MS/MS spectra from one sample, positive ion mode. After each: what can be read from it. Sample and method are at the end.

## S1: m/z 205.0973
(118.065 73) C8H8N+ loss of C3H5NO2
(132.081 42) C9H10N+ loss of C2H3NO2
(144.081 126) C10H10N+ loss of CH3NO2
(146.060 764) C9H8NO+ loss of C2H5NO
(147.064 95)
(159.092 83) C10H11N2+ loss of CH2O2
(170.060 40) C11H8NO+ loss of H2O + NH3
(178.050 204)
(188.071 1000) C11H10NO2+ loss of NH3
(189.074 161)
Assignment: C11H12N2O2, seen as [M+H]+. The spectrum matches Tryptophan, c1ccc2[nH]cc(CC(N)C(=O)O)c2c1 (MSI level 2). The isomer O=C(O)CNCc1c[nH]c2ccccc12 fits about as well. (Indoles and derivatives). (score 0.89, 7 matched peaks). Retention 1.4 min.

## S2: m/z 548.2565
(84.044 305) C4H6NO+
(86.096 644) C5H12N+
(102.055 1000) C4H8NO2+
(132.102 527) C6H14NO2+
(155.082 571) C7H11N2O2+
(173.095 460) C10H11N3+•
(183.076 546) C8H11N2O3+
(201.087 433) C8H13N2O4+
(217.082 277) C8H13N2O5+
(219.134 444) C9H19N2O4+
Assignment: C22H38N5O11+; most likely C22H37N5O11 as [M+H]+. No structure assigned. Class: Polypeptides. Confidence 0.99. Retention 1.5 min.
Possible structures for C22H37N5O11 [M+H]+ (probability): CC(C)CC(NC(=O)C(CO)NC(=O)C(CCC(=O)O)NC(=O)C(C)NC(=O)C(N)CCC(=O)O)C(=O)O (in silico) (15%) | other (85%)

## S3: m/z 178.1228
(58.066 193) C3H8N+ loss of C8H8O
(70.065 199) C4H8N+ loss of C7H8O
(84.081 109) C5H10N+ loss of C6H6O
(86.096 300) C5H12N+ loss of C6H4O
(91.054 109) C7H7+ loss of C4H9NO
(119.049 472) C8H7O+ loss of C3H9N
(120.081 1000) C8H10N+ loss of C3H6O
(160.076 292)
(172.952 271)
(178.123 967) C11H16NO+ precursor
Assignment: Ion formula C11H16NO+; adduct and structure open. Confidence 0.98. Retention 1.6 min.
Possible structures for C11H16NO [M]+ (probability): trimethyl(phenacyl)azanium, C[N+](C)(C)CC(=O)c1ccccc1 (39%) | other (61%)

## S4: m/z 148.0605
(73.065 132) C4H9O+ loss of CHNO3
(84.044 1000) C4H6NO+ loss of CH2O2 + H2O
(84.081 330)
(102.055 337) C4H8NO2+ loss of CH2O2
(105.963 208)
(121.966 150)
(122.019 110)
(123.964 260)
(130.050 294) C5H8NO3+ loss of H2O
(130.086 149)
Assignment: glutamic acid, NC(CCC(=O)O)C(=O)O; C5H9NO4, [M+H]+. No standard was run. Class: Carboxylic acids and derivatives. Confidence 0.92. Retention 1.6 min.
Possible structures for C5H9NO4 [M+H]+ (probability): glutamic acid, NC(CCC(=O)O)C(=O)O (92%) | other (8%)

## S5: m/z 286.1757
(70.065 843) C4H8N+
(72.081 376) C4H10N+
(86.096 312) C5H12N+
(116.071 1000) C5H10NO2+ loss of C8H14N2O2
(127.087 370) C6H11N2O+ loss of C7H13NO3
(143.118 621) C7H15N2O+ loss of C6H9NO3
(155.081 299) C7H11N2O2+ loss of C6H13NO2
(171.115 100)
(206.118 250) C12H16NO2+ loss of CH8N2O2
(210.058 111)
Assignment: C13H24N3O4+; most likely C13H23N3O4 as [M+H]+. No structure assigned. Confidence 0.97. Retention 1.6 min.

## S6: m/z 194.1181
(58.066 160) C3H8N+ loss of C8H8O2
(70.065 59) C4H8N+ loss of C7H8O2
(72.081 57) C4H10N+ loss of C7H6O2
(84.081 55) C5H10N+ loss of C6H6O2
(86.096 106) C5H12N+ loss of C6H4O2
(109.959 80)
(135.044 541) C8H7O2+ loss of C3H9N
(172.953 172)
(188.925 92)
(194.118 1000) C11H16NO2+ precursor
Assignment: Ion formula C11H16NO2+; adduct and structure open. Confidence 0.99. Retention 1.7 min.

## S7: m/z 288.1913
(70.065 73) C4H8N+
(72.081 176) C4H10N+
(75.055 135) C2H7N2O+
(86.096 331) C5H12N+
(118.086 84) C5H12NO2+ loss of C8H14N2O2
(129.102 195) C6H13N2O+ loss of C7H13NO3
(143.118 1000) C7H15N2O+ loss of C6H11NO3
(144.122 79)
(152.071 123) C8H10NO2+ loss of C5H16N2O2
(171.113 185) C8H15N2O2+ loss of C5H11NO2
Assignment: C13H26N3O4+; most likely C13H25N3O4 as [M+H]+. No structure assigned. Confidence 0.97. Retention 1.7 min.
Possible structures for C13H25N3O4 [M+H]+ (probability): Gly-Ile-Val, CCC(C)C(NC(=O)CN)C(=O)NC(C(=O)O)C(C)C (23%) | Gly-Leu-Val, CC(C)CC(NC(=O)CN)C(=O)NC(C(=O)O)C(C)C (7%) | other (70%)

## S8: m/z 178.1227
(58.066 219) C3H8N+ loss of C8H8O
(70.065 253) C4H8N+ loss of C7H8O
(84.081 418) C5H10N+ loss of C6H6O
(86.096 396) C5H12N+ loss of C6H4O
(91.054 136) C7H7+ loss of C4H9NO
(119.049 474) C8H7O+ loss of C3H9N
(129.102 119)
(172.952 226)
(174.985 140)
(178.123 1000) C11H16NO+ precursor
Assignment: Ion formula C11H16NO+; adduct and structure open. Class: Benzene and substituted derivatives. Confidence 0.99. Retention 1.8 min.
Possible structures for C11H16NO [M]+ (probability): (2-formylphenyl)methyl-trimethylazanium, C[N+](C)(C)Cc1ccccc1C=O (28%) | (3-formylphenyl)methyl-trimethylazanium, C[N+](C)(C)Cc1cccc(C=O)c1 (22%) | trimethyl(phenacyl)azanium, C[N+](C)(C)CC(=O)c1ccccc1 (10%) | other (40%)

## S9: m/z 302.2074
(70.065 334) C4H8N+
(72.081 1000) C4H10N+
(84.081 181) C5H10N+
(86.096 814) C5H12N+
(120.081 177) C8H10N+ loss of C6H18N2O4
(132.102 168) C6H14NO2+ loss of C8H14N2O2
(143.118 622) C7H15N2O+ loss of C7H13NO3
(157.133 381) C8H17N2O+ loss of C6H11NO3
(159.091 198) C10H11N2+ loss of C4H17NO4
(171.113 324) C8H15N2O2+ loss of C6H13NO2
Assignment: C14H28N3O4+; most likely C14H27N3O4 as [M+H]+. No structure assigned. Confidence 0.94. Retention 2.0 min.
Possible structures for C14H27N3O4 [M+H]+ (probability): Ala-Val-Ile, CCC(C)C(NC(=O)C(NC(=O)C(C)N)C(C)C)C(=O)O (17%) | Ala-Val-Leu, CC(C)CC(NC(=O)C(NC(=O)C(C)N)C(C)C)C(=O)O (12%) | other (71%)

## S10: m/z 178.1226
(58.066 233) C3H8N+ loss of C8H8O
(84.082 45) C5H10N+ loss of C6H6O
(88.021 87)
(91.054 153) C7H7+ loss of C4H9NO
(119.049 475) C8H7O+ loss of C3H9N
(120.054 47)
(137.060 94)
(155.975 68)
(172.953 86)
(178.123 1000) C11H16NO+ precursor
Assignment: C11H16NO+; most likely C11H15NO as [M+H]+. No structure assigned. Confidence 0.96. Retention 2.3 min.

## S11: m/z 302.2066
(70.065 115) C4H8N+
(72.081 67) C4H10N+
(75.055 126) C2H7N2O+
(86.096 896) C5H12N+
(132.102 158) C6H14NO2+ loss of C8H14N2O2
(143.118 1000) C7H15N2O+ loss of C7H13NO3
(144.121 92)
(159.091 239) C10H11N2+ loss of C4H17NO4
(171.113 227) C8H15N2O2+ loss of C6H13NO2
(285.122 134)
Assignment: C14H28N3O4+; most likely C14H27N3O4 as [M+H]+. No structure assigned. Confidence 0.97. Retention 2.3 min.
Possible structures for C14H27N3O4 [M+H]+ (probability): CC(C)CC(N)C(=O)NCC(=O)NC(CC(C)C)C(=O)O (13%) | Leu-Gly-Ile, CCC(C)C(NC(=O)CNC(=O)C(N)CC(C)C)C(=O)O (8%) | Ile-Gly-Leu, CCC(C)C(N)C(=O)NCC(=O)NC(CC(C)C)C(=O)O (7%) | Ile-Gly-Ile, CCC(C)C(N)C(=O)NCC(=O)NC(C(=O)O)C(C)CC (5%) | other (67%)

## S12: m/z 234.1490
(59.050 69) C3H7O+ loss of C11H13NO
(86.096 55) C5H12N+ loss of C9H8O2
(148.076 217) C9H10NO+ loss of C5H10O
(176.107 235) C11H14NO+ loss of C3H6O
(188.110 55)
(192.138 244) C12H18NO+ loss of C2H2O
(193.142 54)
(216.138 239) C14H18NO+ loss of H2O
(217.142 43)
(234.149 1000) C14H20NO2+ precursor
Assignment: Ion formula C14H20NO2+; adduct and structure open. Confidence 1.00. Retention 2.4 min.

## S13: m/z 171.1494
(72.045 459) C3H6NO+ loss of C6H13N
(83.086 178) C6H11+ loss of C3H8N2O
(86.096 343) C5H12N+ loss of C4H7NO
(89.071 837) C3H9N2O+ loss of C6H10
(109.101 310) C8H13+ loss of CH6N2O
(122.019 211)
(130.967 124)
(148.977 283)
(150.014 308)
(171.149 1000) C9H19N2O+ precursor
Assignment: C9H19N2O+; most likely C9H18N2O as [M+H]+. No structure assigned. Confidence 0.95. Retention 2.5 min.

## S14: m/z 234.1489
(120.081 476) C8H10N+ loss of C6H10O2
(133.101 193) C10H13+ loss of C4H7NO2
(148.076 203) C9H10NO+ loss of C5H10O
(162.037 175)
(173.117 334)
(176.107 209) C11H14NO+ loss of C3H6O
(192.139 260) C12H18NO+ loss of C2H2O
(216.138 381) C14H18NO+ loss of H2O
(218.154 435)
(234.149 1000) C14H20NO2+ precursor
Assignment: Ion formula probably C14H20NO2+. Confidence 0.69. Retention 2.6 min.

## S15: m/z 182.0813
(72.937 29)
(90.948 28)
(113.964 356)
(131.974 191)
(136.076 906) C8H10NO+ loss of CH2O2
(137.079 97)
(141.959 62)
(159.969 80)
(164.071 1000) C9H10NO2+ loss of H2O
(165.074 118)
Assignment: C9H12NO3+; most likely C9H11NO3 as [M+H]+. No structure assigned. Confidence 0.90. Retention 2.7 min.

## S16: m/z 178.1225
(58.066 206) C3H8N+ loss of C8H8O
(88.022 91)
(91.055 170) C7H7+ loss of C4H9NO
(107.087 55)
(119.049 550) C8H7O+ loss of C3H9N
(120.054 60)
(133.101 110) C10H13+ loss of CH3NO
(151.114 124)
(155.977 59)
(178.123 1000) C11H16NO+ precursor
Assignment: Ion formula C11H16NO+; adduct and structure open. Confidence 1.00. Retention 2.7 min.
Possible structures for C11H16NO [M]+ (probability): (2-formylphenyl)methyl-trimethylazanium, C[N+](C)(C)Cc1ccccc1C=O (16%) | trimethyl(phenacyl)azanium, C[N+](C)(C)CC(=O)c1ccccc1 (9%) | (3-formylphenyl)methyl-trimethylazanium, C[N+](C)(C)Cc1cccc(C=O)c1 (6%) | other (69%)

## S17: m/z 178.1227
(58.066 213) C3H8N+ loss of C8H8O
(59.050 217) C3H7O+ loss of C8H9N
(88.022 98)
(91.054 162) C7H7+ loss of C4H9NO
(119.049 571) C8H7O+ loss of C3H9N
(120.081 73) C8H10N+ loss of C3H6O
(138.091 81) C8H12NO+ loss of C3H4
(155.975 76)
(172.953 75)
(178.123 1000) C11H16NO+ precursor
Assignment: Ion formula C11H16NO+; adduct and structure open. Confidence 1.00. Retention 2.9 min.
Possible structures for C11H16NO [M]+ (probability): (2-formylphenyl)methyl-trimethylazanium, C[N+](C)(C)Cc1ccccc1C=O (13%) | trimethyl(phenacyl)azanium, C[N+](C)(C)CC(=O)c1ccccc1 (9%) | [(E)-2-(4-hydroxyphenyl)ethenyl]-trimethylazanium, C[N+](C)(C)C=Cc1ccc(O)cc1 (3%) | other (75%)

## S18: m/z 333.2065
(81.070 450) C6H9+
(133.101 466) C10H13+
(159.117 659) C12H15+ loss of C8H14O4
(191.143 689) C13H19O+ loss of C7H10O3
(209.157 605)
(215.179 981) C16H23+ loss of C4H6O4
(251.179 522) C19H23+ loss of CH6O4
(297.184 1000) C20H25O2+ loss of 2 H2O
(299.200 626)
(315.195 877) C20H27O3+ loss of H2O
Assignment: The ion is best explained as C20H29O4+. Retention 3.0 min.

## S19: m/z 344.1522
(121.101 87) C9H13+
(135.080 111) C9H11O+
(149.096 85) C10H13O+ loss of C6H13NO4S
(163.148 150) C12H19+ loss of C4H7NO5S
(173.133 87) C13H17+ loss of C3H9NO5S
(191.143 586) C13H19O+ loss of C3H7NO4S
(192.147 88)
(219.138 1000) C14H19O2+ loss of C2H7NO3S
(220.141 160)
(344.152 103) C16H26NO5S+ precursor
Assignment: Ion formula C16H26NO5S+; adduct and structure open. Confidence 0.92. Retention 3.0 min.

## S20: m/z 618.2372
(70.065 83) C4H8N+
(86.096 103) C5H12N+
(122.071 101)
(148.004 1000)
(184.073 100) C10H11NNaO+
(395.255 93)
(484.250 145)
(502.258 90)
(520.271 257) C26H43NNaO6S+ loss of H2O4S
(521.274 88)
Assignment: C26H45NNaO10S2+; most likely C26H45NO10S2 as [M+Na]+. No structure assigned. Class: Steroids and steroid derivatives. Confidence 0.95. Retention 3.5 min.
Possible structures for C26H45NO10S2 [M+Na]+ (probability): CC(CCC(=O)NCCS(=O)(=O)O)C1CCC2C3C(OS(=O)(=O)O)CC4CC(O)CCC4(C)C3CC(O)C12C (10%) | 3-Sulfocholyltaurine, CC(CCC(=O)NCCS(=O)(=O)O)C1CCC2C3C(O)CC4CC(OS(=O)(=O)O)CCC4(C)C3CC(O)C12C (9%) | CC(CCC(=O)NCCS(=O)(=O)O)C1CCC2C3C(OS(=O)(=O)O)C(O)C4CC(O)CCC4(C)C3CCC12C (6%) | other (75%)

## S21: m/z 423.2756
(95.086 271) C7H11+
(211.148 306) C16H19+
(323.236 269) C23H31O+ loss of CH8O5
(333.221 255) C24H29O+ loss of H10O5
(351.232 1000) C24H31O2+ loss of H8O4
(352.235 325)
(369.242 895) C24H33O3+ loss of 3 H2O
(370.245 281)
(387.253 378) C24H35O4+ loss of 2 H2O
(405.264 501) C24H37O5+ loss of H2O
Assignment: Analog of 3-alpha-7-beta-12-keto (CC(CCC(=O)O)C1CCC2C3C(O)CC4CC(O)CCC4(C)C3CC(=O)C12C); mass difference +15.9949, +O. Likely C24H38O6, observed as [M+H]+. The scaffold is a hypothesis. Retention 3.5 min.

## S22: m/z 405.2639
(95.086 443) C7H11+
(159.117 382) C12H15+
(209.133 481) C16H17+ loss of C8H20O5
(333.221 628) C24H29O+ loss of H8O4
(351.232 1000) C24H31O2+ loss of 3 H2O
(353.247 744)
(369.242 794) C24H33O3+ loss of 2 H2O
(371.258 642)
(387.253 580) C24H35O4+ loss of H2O
(389.268 390)
Assignment: Level 4: C24H37O5+. May be an in-source fragment of S21. Retention 3.5 min.

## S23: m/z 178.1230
(58.066 212) C3H8N+ loss of C8H8O
(88.022 111)
(91.054 146) C7H7+ loss of C4H9NO
(119.049 533) C8H7O+ loss of C3H9N
(119.087 24)
(120.054 44)
(133.103 43)
(147.046 58)
(155.977 80)
(178.123 1000) C11H16NO+ precursor
Assignment: Ion formula C11H16NO+; adduct and structure open. Confidence 1.00. Retention 3.6 min.
Possible structures for C11H16NO [M]+ (probability): (3-formylphenyl)methyl-trimethylazanium, C[N+](C)(C)Cc1cccc(C=O)c1 (28%) | (2-formylphenyl)methyl-trimethylazanium, C[N+](C)(C)Cc1ccccc1C=O (27%) | trimethyl(phenacyl)azanium, C[N+](C)(C)CC(=O)c1ccccc1 (16%) | (4-formylphenyl)methyl-trimethylazanium, C[N+](C)(C)Cc1ccc(C=O)cc1 (4%) | other (25%)

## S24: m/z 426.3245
(95.085 92) C7H11+
(107.086 101) C8H11+
(137.060 104)
(159.117 101) C12H15+
(199.149 98) C15H19+
(213.164 89) C16H21+
(355.263 1000) C24H35O2+ loss of H9NO3
(356.266 297)
(373.274 593) C24H37O3+ loss of 2 H2O + NH3
(374.277 192)
Assignment: C24H40O5, [M+NH4]+: cholic acid or an isomer (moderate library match). CC(CCC(=O)O)C1CCC2C3C(O)CC4CC(O)CCC4(C)C3CC(O)C12C. Retention 3.8 min.

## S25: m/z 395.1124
(107.049 1000) C7H7O+
(108.053 87)
(165.018 158) C8H5O4+
(183.029 233) C8H7O5+
(243.065 140) C14H11O4+ loss of C8H8O3
(255.065 210) C15H11O4+ loss of C7H8O3
(259.060 173) C14H11O5+ loss of C8H8O2
(271.059 83) C15H11O5+ loss of C7H8O2
(349.107 68) C21H17O5+ loss of CH2O2
(395.113 76) C22H19O7+ precursor
Assignment: C22H19O7+; most likely C22H18O7 as [M+H]+. No structure assigned. Class: Diarylheptanoids. Confidence 0.98. Retention 3.8 min.
Possible structures for C22H18O7 [M+H]+ (probability): O=C1c2c(O)cc(O)c(Cc3cccc(O)c3)c2OC(c2ccc(O)cc2)C1O (13%) | other (87%)

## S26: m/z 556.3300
(95.085 298) C7H11+
(126.022 1000) C2H8NO3S+
(159.117 294) C12H15+
(161.132 290) C12H17+
(253.195 412) C19H25+
(269.190 331) C19H25O+
(377.284 478) C27H37O+ loss of C2H13NO6S
(395.295 350) C27H39O2+ loss of C2H11NO5S
(502.299 395) C29H44NO4S+ loss of 3 H2O
(520.310 402) C29H46NO5S+ loss of 2 H2O
Assignment: C29H50NO7S+; most likely C29H49NO7S as [M+H]+. No structure assigned. Class: Steroids and steroid derivatives. Confidence 0.85. Retention 3.9 min.

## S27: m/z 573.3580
(95.085 238) C7H11+
(126.022 1000) C2H8NO3S+
(159.117 284) C12H15+
(253.195 357) C19H25+
(269.189 307) C19H25O+
(377.284 462)
(395.294 330)
(502.298 540) C29H44NO4S+ loss of H9NO3
(520.310 911) C29H46NO5S+ loss of 2 H2O + NH3
(521.312 339)
Assignment: C29H53N2O7S+; most likely C29H49NO7S as [M+NH4]+. No structure assigned. Confidence 0.93. Retention 3.9 min.

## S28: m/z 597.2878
(126.022 395) C2H8NO3S+
(161.132 82) C12H17+
(175.148 90) C13H19+
(201.164 160) C15H21+
(208.064 143) C7H14NO4S+
(215.179 107) C16H23+
(339.268 124) C24H35O+
(464.283 1000)
(465.286 323)
(482.294 114) C23H48NO5S2+ loss of C3HNO4
Assignment: Taurochenodeoxycholic acid 3-sulfate, CC(CCC(=O)NCCS(=O)(=O)O)C1CCC2C3C(O)CC4CC(OS(=O)(=O)O)CCC4(C)C3CCC12C or a close isomer (C26H45NO9S2, [M+NH4]+). Class: Steroids and steroid derivatives. Confidence 0.91. Retention 4.0 min.
Possible structures for C26H45NO9S2 [M+NH4]+ (probability): Taurochenodeoxycholic acid 3-sulfate, CC(CCC(=O)NCCS(=O)(=O)O)C1CCC2C3C(O)CC4CC(OS(=O)(=O)O)CCC4(C)C3CCC12C (38%) | Taurochenodeoxycholic acid 7-sulfate, CC(CCC(=O)NCCS(=O)(=O)O)C1CCC2C3C(OS(=O)(=O)O)CC4CC(O)CCC4(C)C3CCC12C (12%) | taurodeoxycholic acid 3-sulfate, CC(CCC(=O)NCCS(=O)(=O)O)C1CCC2C3CCC4CC(OS(=O)(=O)O)CCC4(C)C3CC(O)C12C (9%) | other (41%)

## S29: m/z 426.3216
(81.070 94) C6H9+
(147.117 119) C11H15+
(159.117 226) C12H15+
(161.132 139) C12H17+
(173.133 94) C13H17+
(337.252 255) C24H33O+ loss of H11NO4
(355.263 1000) C24H35O2+ loss of H9NO3
(356.266 296)
(373.273 406) C24H37O3+ loss of 2 H2O + NH3
(374.277 113)
Assignment: Formula C24H40O5, ion [M+NH4]+. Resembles cholic acid (CC(CCC(=O)O)C1CCC2C3C(O)CC4CC(O)CCC4(C)C3CC(O)C12C) but not peak for peak; possibly an isomer. Retention 4.0 min.

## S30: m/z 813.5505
(243.137 153) C16H19O2+
(271.168 174) C18H23O2+
(335.236 341) C24H31O+
(353.247 1000) C24H33O2+
(354.250 231)
(355.262 176) C24H35O2+
(371.258 740) C24H35O3+
(372.261 182)
(389.268 534) C24H37O4+
(407.279 234) C24H39O5+
Assignment: Ion formula C48H77O10+; adduct and structure open. Class: Steroids and steroid derivatives. Confidence 1.00. Retention 4.1 min.

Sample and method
Organism or sample type: Mus musculus
MS platform: Q-Exactive
Study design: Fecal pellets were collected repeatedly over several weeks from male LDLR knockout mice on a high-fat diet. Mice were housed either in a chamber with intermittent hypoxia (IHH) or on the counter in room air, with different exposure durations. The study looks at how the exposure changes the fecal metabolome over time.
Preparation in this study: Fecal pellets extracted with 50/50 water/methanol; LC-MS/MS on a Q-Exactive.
This injection: time: collection 8; cage: 9; material: feces; dose: 4 weeks; treatment: intermittent hypoxia (IHH); extract: 50/50 water/methanol; latitude and longitude as deposited: 32.84 N, 117.26 W; setting: In chamber; medium: high-fat diet; genotype: LDLR knockout
Dataset: Mouse Fecal Metabolites
Keywords: Mouse, Fecal, Feces
Accession: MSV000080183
